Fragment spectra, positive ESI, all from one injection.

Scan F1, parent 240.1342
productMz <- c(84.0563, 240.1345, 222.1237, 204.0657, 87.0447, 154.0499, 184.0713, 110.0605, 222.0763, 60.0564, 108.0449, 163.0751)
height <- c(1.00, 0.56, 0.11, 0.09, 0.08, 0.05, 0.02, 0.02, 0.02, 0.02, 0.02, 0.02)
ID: Likely formula C11H17N3O3 ([M+H]+, ion C11H18N3O3+). Estimated probability 0.93. Collision energy 27.5.
Structure candidates for C11H17N3O3 [M+H]+, most likely first: 0.08 CC1(C)CC2(O)CC(C(=O)O)C3CNC(=N1)N32 | 0.03 CC(=CC1CC(C(=O)O)C2CNC(=N)N12)CO (in silico) | 0.89 other

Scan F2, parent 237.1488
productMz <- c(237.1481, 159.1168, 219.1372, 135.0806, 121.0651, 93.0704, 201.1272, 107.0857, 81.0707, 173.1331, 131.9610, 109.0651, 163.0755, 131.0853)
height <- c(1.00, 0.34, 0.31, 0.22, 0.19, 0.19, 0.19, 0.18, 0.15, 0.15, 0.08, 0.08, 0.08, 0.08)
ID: The ion is C14H21O3+. Estimated probability 1.00. Collision energy 27.5.

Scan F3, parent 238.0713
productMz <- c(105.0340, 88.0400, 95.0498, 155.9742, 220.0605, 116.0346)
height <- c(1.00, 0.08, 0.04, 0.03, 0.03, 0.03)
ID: The ion is C11H12NO5+. Class: Carboxylic acids and derivatives. Estimated probability 1.00. Collision energy 27.5.

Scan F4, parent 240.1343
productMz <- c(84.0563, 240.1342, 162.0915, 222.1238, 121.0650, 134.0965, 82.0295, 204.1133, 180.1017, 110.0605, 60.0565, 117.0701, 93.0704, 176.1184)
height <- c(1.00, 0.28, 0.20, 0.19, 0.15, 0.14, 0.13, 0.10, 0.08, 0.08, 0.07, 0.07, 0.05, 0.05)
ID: Assigned ions: 222.1238 C11H16N3O2+, 162.0915 C10H12NO+, 84.0563 C3H6N3+. Likely formula C11H17N3O3 ([M+H]+, ion C11H18N3O3+). Estimated probability 0.80. Collision energy 27.5.

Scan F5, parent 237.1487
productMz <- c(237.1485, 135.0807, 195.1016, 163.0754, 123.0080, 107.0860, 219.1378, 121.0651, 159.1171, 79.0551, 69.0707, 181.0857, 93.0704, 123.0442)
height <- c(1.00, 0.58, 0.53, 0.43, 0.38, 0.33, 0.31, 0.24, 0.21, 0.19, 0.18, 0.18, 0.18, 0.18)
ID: Fragments: 195.1016 C11H15O3+, 135.0807 C9H11O+. Likely formula C14H20O3 ([M+H]+, ion C14H21O3+). Estimated probability 0.84. Collision energy 27.5.

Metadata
Study organism: Selaginella moellendorffii
MS platform: Q Exactive
Title: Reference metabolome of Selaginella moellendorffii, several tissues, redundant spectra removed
